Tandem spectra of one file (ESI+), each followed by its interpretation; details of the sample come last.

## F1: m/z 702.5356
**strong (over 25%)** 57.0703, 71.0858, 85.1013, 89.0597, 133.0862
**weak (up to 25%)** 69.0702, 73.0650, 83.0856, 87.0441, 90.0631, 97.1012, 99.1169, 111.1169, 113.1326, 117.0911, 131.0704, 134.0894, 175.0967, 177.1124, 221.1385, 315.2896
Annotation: Assigned ions: 133.0862 C6H13O3+, 89.0597 C4H9O2+. Likely formula C35H72O12 ([M+NH4]+, ion C35H76NO12+). Likely class: Organooxygen compounds. (p = 0.96). Retention time: 5.9 min.
Possible structures for C35H72O12 [M+NH4]+ (probability): CCCCCCCCCCCCCOCCOCCOCCOCCOCCOCCOCCOCCOCCOCCOCCO: 0.30 | CC(C)CCCCCCCCCCOCCOCCOCCOCCOCCOCCOCCOCCOCCOCCOCCO: 0.08 | other: 0.62

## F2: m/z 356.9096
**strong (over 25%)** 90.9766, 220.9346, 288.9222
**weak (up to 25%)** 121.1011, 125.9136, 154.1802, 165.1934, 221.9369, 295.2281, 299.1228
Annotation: No confident match or formula. Retention time: 4.2 min.

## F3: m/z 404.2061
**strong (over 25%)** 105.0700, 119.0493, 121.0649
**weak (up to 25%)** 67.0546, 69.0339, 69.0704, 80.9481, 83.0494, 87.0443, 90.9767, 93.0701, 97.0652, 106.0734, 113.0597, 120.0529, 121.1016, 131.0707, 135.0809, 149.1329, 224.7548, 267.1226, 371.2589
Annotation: Fragments: 267.1226 C14H19O5+, 121.0649 C8H9O+, 119.0493 C8H7O+, 105.0700 C8H9+. Likely formula C22H26O6 ([M+NH4]+, ion C22H30NO6+). (p = 0.94). Retention time: 4.8 min.
Possible structures for C22H26O6 [M+NH4]+ (probability): Cc1ccc(C2OC3COC(c4ccc(C)cc4)OC3C(C(O)CO)O2)cc1: 0.38 | Cc1ccc(C2OCC(C(O)C(O)C3COC(c4ccc(C)cc4)O3)O2)cc1: 0.07 | Cc1ccccc1C1OC2COC(c3ccccc3C)OC2C(C(O)CO)O1: 0.04 | Cc1ccc(C2OCC(C3OC(c4ccc(C)cc4)OC3C(O)CO)O2)cc1: 0.04 | Cc1cccc(C2OC3COC(c4cccc(C)c4)OC3C(C(O)CO)O2)c1: 0.03 | other: 0.44

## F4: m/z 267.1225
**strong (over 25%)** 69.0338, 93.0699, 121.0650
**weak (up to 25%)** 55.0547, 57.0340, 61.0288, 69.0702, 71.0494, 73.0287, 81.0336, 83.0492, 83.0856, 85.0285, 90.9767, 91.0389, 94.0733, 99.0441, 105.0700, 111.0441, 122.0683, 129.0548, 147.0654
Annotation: Main product ions: 121.0650 C8H9O+, 69.0338 C4H5O+. Ion formula C14H19O5+; adduct and structure open. (p = 1.00). Retention time: 4.5 min.
Possible structures for C14H20O6 [M+H-H2O]+ (probability): Cc1ccc(C2OC(CO)C(O)C(C(O)CO)O2)cc1: 0.06 | Cc1ccc(C2OCC(O)C(C(O)C(O)CO)O2)cc1: 0.06 | other: 0.88

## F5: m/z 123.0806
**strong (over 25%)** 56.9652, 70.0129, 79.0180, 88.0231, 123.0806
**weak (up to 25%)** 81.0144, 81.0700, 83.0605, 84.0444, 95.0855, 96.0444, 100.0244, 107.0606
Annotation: Fragment formulas: 81.0700 C6H9+, 79.0180 C5H3O+. Ion formula C8H11O+; adduct and structure open. May be an in-source fragment. (p = 1.00). Retention time: 4.2 min.

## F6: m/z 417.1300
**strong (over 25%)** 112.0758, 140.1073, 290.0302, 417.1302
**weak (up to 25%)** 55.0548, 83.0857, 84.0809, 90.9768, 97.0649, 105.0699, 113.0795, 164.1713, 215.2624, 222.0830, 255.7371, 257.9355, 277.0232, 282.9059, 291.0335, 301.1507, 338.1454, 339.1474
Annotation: Main product ions: 290.0302 C14H12NO2S2+, 112.0758 C6H10NO+. Likely formula C21H24N2O3S2 ([M+H]+, ion C21H25N2O3S2+). (p = 0.96). Retention time: 4.3 min.
Possible structures for C21H24N2O3S2 [M+H]+ (probability): CN1C(=O)CCCC1CCN1c2ccccc2Sc2ccc(S(C)(=O)=O)cc21: 0.52 | other: 0.48

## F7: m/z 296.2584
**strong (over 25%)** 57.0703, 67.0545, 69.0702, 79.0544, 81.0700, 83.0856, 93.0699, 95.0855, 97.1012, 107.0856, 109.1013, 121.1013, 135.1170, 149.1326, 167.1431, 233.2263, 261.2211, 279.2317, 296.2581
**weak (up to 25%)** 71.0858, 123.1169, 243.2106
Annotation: Fragment formulas: 121.1013 C9H13+, 81.0700 C6H9+. Ion formula C18H34NO2+; adduct and structure open. (p = 0.98). Retention time: 5.5 min.

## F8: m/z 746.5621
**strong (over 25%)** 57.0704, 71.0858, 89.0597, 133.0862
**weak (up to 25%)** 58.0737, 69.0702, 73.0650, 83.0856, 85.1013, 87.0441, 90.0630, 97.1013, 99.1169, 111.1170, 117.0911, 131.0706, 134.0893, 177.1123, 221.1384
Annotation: Assigned ions: 177.1123 C8H17O4+, 133.0862 C6H13O3+, 89.0597 C4H9O2+, 85.1013 C6H13+, 71.0858 C5H11+, 57.0704 C4H9+. Likely formula C37H76O13 ([M+NH4]+, ion C37H80NO13+). Likely class: Organooxygen compounds. (p = 0.98). Retention time: 5.8 min.
Possible structures for C37H76O13 [M+NH4]+ (probability): CCCCCCCCCCCCCOCCOCCOCCOCCOCCOCCOCCOCCOCCOCCOCCOCCO: 0.30 | CC(C)CCCCCCCCCCOCCOCCOCCOCCOCCOCCOCCOCCOCCOCCOCCOCCO: 0.06 | other: 0.64

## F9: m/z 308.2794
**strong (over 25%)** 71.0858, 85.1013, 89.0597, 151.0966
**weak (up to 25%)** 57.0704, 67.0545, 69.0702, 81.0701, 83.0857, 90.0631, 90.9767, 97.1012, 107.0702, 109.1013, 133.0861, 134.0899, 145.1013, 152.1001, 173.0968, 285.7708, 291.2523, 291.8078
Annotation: Peaks explained: 291.2523 C16H35O4+, 151.0966 C6H15O4+, 85.1013 C6H13+, 71.0858 C5H11+, 69.0702 C5H9+, 57.0704 C4H9+. Likely formula C16H34O4 ([M+NH4]+, ion C16H38NO4+). Likely class: Organooxygen compounds. (p = 0.97). Retention time: 5.5 min.
Possible structures for C16H34O4 [M+NH4]+ (probability): 2-[2-(2-decoxyethoxy)ethoxy]ethanol, CCCCCCCCCCOCCOCCOCCO: 0.49 | 2-[2-[2-(8-methylnonoxy)ethoxy]ethoxy]ethanol, CC(C)CCCCCCCOCCOCCOCCO: 0.14 | 2-[2-[2-(3-methylnonoxy)ethoxy]ethoxy]ethanol, CCCCCCC(C)CCOCCOCCOCCO: 0.06 | 2-[2-[2-(7-methylnonoxy)ethoxy]ethoxy]ethanol, CCC(C)CCCCCCOCCOCCOCCO: 0.04 | other: 0.27

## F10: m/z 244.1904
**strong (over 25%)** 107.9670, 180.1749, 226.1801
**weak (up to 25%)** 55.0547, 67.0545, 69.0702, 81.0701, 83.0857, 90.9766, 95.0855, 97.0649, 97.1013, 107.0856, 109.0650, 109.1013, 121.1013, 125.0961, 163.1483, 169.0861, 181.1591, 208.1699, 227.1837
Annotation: Main product ions: 226.1801 C13H24NO2+, 180.1749 C12H22N+. Likely formula C13H25NO3 ([M+H]+, ion C13H26NO3+). Likely class: Fatty Acyls. (p = 0.94). Retention time: 4.4 min.
Possible structures for C13H25NO3 [M+H]+ (probability): 13-amino-13-oxotridecanoic acid, NC(=O)CCCCCCCCCCCC(=O)O (in silico): 0.13 | N-Undecanoylglycine, CCCCCCCCCCC(=O)NCC(=O)O: 0.05 | other: 0.82

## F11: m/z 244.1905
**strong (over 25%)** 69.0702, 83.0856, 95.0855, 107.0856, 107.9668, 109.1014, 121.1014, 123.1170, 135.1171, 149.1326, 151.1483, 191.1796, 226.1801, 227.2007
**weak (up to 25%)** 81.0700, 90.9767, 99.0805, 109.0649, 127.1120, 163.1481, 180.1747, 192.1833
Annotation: Peaks explained: 226.1801 C13H24NO2+, 151.1483 C11H19+. Ion formula C13H26NO3+; adduct and structure open. (p = 0.93). Retention time: 4.8 min.

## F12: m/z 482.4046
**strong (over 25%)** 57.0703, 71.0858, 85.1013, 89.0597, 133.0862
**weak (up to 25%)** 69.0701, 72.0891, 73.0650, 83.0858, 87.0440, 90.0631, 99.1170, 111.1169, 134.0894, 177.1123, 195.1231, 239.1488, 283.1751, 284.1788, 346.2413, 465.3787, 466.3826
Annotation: Likely formula C25H52O7 ([M+NH4]+, ion C25H56NO7+). Likely class: Organooxygen compounds. (p = 1.00). Retention time: 5.9 min.
Possible structures for C25H52O7 [M+NH4]+ (probability): CCCCCCCCCCCCCOCCOCCOCCOCCOCCOCCO: 0.30 | CC(C)CCCCCCCCCCOCCOCCOCCOCCOCCOCCO: 0.11 | other: 0.59

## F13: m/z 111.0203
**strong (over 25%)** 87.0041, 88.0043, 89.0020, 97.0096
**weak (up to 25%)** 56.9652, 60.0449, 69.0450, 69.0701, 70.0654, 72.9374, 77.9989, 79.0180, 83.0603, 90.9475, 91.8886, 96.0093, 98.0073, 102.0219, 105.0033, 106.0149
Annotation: Unassigned. Retention time: 5.6 min.

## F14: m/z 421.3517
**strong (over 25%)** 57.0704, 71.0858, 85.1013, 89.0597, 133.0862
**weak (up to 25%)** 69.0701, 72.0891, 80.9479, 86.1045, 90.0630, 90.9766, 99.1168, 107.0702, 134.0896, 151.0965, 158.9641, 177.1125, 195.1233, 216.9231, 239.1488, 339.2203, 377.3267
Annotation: Fragment formulas: 71.0858 C5H11+, 57.0704 C4H9+. Likely formula C23H48O6 ([M+H]+, ion C23H49O6+). (p = 0.98). Retention time: 6.0 min.
Possible structures for C23H48O6 [M+H]+ (probability): 2-[2-[2-[2-(2-tridecoxyethoxy)ethoxy]ethoxy]ethoxy]ethanol, CCCCCCCCCCCCCOCCOCCOCCOCCOCCO: 0.48 | other: 0.52

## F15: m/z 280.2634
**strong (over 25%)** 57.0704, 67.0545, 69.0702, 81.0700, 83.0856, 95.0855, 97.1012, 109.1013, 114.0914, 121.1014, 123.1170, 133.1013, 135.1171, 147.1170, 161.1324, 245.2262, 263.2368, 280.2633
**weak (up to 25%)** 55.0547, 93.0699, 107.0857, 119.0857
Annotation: Peaks explained: 263.2368 C18H31O+, 109.1013 C8H13+, 95.0855 C7H11+, 81.0700 C6H9+. Ion formula C18H34NO+; adduct and structure open. Likely class: Fatty Acyls. May be an in-source fragment. (p = 1.00). Retention time: 5.3 min.

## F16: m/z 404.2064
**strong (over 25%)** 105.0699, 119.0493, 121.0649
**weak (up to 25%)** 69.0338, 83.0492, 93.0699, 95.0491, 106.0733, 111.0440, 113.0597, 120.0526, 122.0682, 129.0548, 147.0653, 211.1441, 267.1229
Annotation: Peaks explained: 147.0653 C6H11O4+, 129.0548 C6H9O3+, 121.0649 C8H9O+, 119.0493 C8H7O+, 105.0699 C8H9+, 69.0338 C4H5O+. Likely formula C22H26O6 ([M+NH4]+, ion C22H30NO6+). (p = 0.96). Retention time: 4.3 min.
Possible structures for C22H26O6 [M+NH4]+ (probability): Cc1ccc(C2OC3COC(c4ccc(C)cc4)OC3C(C(O)CO)O2)cc1: 0.47 | Cc1ccc(C2OCC(C(O)C(O)C3COC(c4ccc(C)cc4)O3)O2)cc1: 0.09 | Cc1ccccc1C1OC2COC(c3ccccc3C)OC2C(C(O)CO)O1: 0.04 | Cc1ccc(C2OCC(C3OC(c4ccc(C)cc4)OC3C(O)CO)O2)cc1: 0.03 | other: 0.37

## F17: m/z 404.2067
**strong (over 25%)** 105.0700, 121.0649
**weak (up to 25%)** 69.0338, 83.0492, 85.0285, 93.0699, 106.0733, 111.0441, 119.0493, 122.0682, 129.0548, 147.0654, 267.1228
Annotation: Likely formula C22H26O6 ([M+NH4]+, ion C22H30NO6+). (p = 0.97). Retention time: 4.6 min.
Possible structures for C22H26O6 [M+NH4]+ (probability): Cc1ccc(C2OC3COC(c4ccc(C)cc4)OC3C(C(O)CO)O2)cc1: 0.47 | Cc1ccc(C2OCC(C(O)C(O)C3COC(c4ccc(C)cc4)O3)O2)cc1: 0.09 | Cc1ccccc1C1OC2COC(c3ccccc3C)OC2C(C(O)CO)O1: 0.04 | Cc1ccc(C2OCC(C3OC(c4ccc(C)cc4)OC3C(O)CO)O2)cc1: 0.03 | other: 0.37

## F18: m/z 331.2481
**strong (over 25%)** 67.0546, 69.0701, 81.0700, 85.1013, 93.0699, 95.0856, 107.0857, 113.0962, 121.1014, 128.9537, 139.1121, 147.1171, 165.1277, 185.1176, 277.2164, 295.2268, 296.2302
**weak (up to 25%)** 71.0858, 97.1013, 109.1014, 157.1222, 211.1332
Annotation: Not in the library, but it fragments like FA 18:1;O2 offset by +15.9949 = +O. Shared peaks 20, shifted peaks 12. Formula C18H34O5, [M+H]+. Treat the relationship as a lead only. Retention time: 4.4 min.

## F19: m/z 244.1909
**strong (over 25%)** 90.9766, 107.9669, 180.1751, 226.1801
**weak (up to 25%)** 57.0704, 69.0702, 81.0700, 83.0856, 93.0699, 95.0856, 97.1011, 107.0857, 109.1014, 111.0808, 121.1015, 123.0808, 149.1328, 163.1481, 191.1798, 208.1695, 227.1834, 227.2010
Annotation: Assigned ions: 226.1801 C13H24NO2+, 180.1751 C12H22N+, 95.0856 C7H11+, 83.0856 C6H11+. Likely formula C13H25NO3 ([M+H]+, ion C13H26NO3+). Likely class: Fatty Acyls. (p = 0.94). Retention time: 5.1 min.
Possible structures for C13H25NO3 [M+H]+ (probability): 13-amino-13-oxotridecanoic acid, NC(=O)CCCCCCCCCCCC(=O)O (in silico): 0.13 | N-Undecanoylglycine, CCCCCCCCCCC(=O)NCC(=O)O: 0.05 | other: 0.82

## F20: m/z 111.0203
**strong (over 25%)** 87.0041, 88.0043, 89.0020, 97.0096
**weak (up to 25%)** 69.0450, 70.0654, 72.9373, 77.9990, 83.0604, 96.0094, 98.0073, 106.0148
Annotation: Unassigned. Retention time: 6.0 min.

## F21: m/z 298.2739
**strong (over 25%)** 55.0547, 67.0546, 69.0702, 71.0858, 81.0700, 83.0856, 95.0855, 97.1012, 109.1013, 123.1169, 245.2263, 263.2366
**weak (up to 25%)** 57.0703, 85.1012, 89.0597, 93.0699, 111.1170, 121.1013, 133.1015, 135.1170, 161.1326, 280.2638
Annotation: Fragment formulas: 109.1013 C8H13+, 95.0855 C7H11+, 83.0856 C6H11+, 81.0700 C6H9+. Ion formula C18H36NO2+; adduct and structure open. (p = 1.00). Retention time: 5.8 min.

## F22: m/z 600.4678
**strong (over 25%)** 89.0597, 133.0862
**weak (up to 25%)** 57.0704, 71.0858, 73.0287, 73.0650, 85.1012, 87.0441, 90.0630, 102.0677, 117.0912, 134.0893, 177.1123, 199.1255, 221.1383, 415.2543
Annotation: Peaks explained: 177.1123 C8H17O4+, 133.0862 C6H13O3+, 89.0597 C4H9O2+, 85.1012 C6H13+, 71.0858 C5H11+, 57.0704 C4H9+. Level 2: Polidocanol | C30H62O10 | [M+NH4]+ | C(COCCOCCOCCOCCOCCO)OCCOCCOCCOCCCCCCCCCCCC Branching and double-bond position are not determined by this spectrum. Compound class: Organic oxygen compounds / Organooxygen compounds. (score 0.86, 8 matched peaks). Retention time: 5.9 min.

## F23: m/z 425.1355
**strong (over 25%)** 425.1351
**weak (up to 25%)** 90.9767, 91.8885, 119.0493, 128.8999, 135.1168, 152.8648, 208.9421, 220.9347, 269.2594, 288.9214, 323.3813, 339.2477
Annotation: No confident match or formula. Retention time: 4.4 min.

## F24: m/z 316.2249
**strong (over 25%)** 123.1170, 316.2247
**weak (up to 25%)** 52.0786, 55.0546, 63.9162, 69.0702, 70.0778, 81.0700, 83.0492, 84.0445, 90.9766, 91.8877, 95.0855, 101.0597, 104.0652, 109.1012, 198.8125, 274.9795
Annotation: Ion formula C18H31NNaO2+; adduct and structure open. Another ion of the same compound would help confirm this. (p = 0.98). Retention time: 5.2 min.

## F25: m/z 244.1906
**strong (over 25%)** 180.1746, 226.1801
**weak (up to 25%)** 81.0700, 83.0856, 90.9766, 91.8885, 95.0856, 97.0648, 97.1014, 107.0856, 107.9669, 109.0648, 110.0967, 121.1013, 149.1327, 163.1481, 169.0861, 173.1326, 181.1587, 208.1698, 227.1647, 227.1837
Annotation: Peaks explained: 226.1801 C13H24NO2+, 208.1698 C13H22NO+, 180.1746 C12H22N+, 163.1481 C12H19+, 83.0856 C6H11+, 81.0700 C6H9+. Likely formula C13H25NO3 ([M+H]+, ion C13H26NO3+). Likely class: Fatty Acyls. (p = 0.94). Retention time: 5.8 min.
Possible structures for C13H25NO3 [M+H]+ (probability): 13-amino-13-oxotridecanoic acid, NC(=O)CCCCCCCCCCCC(=O)O (in silico): 0.13 | N-Undecanoylglycine, CCCCCCCCCCC(=O)NCC(=O)O: 0.05 | other: 0.82

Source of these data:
Species: Homo sapiens
Mass spectrometer: Q Exactive
Study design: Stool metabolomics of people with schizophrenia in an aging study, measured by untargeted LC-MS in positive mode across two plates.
Clinical group: schizophrenia
Method: positive mode, Q Exactive
Material: stool
Data set: Schizophrenia and aging study
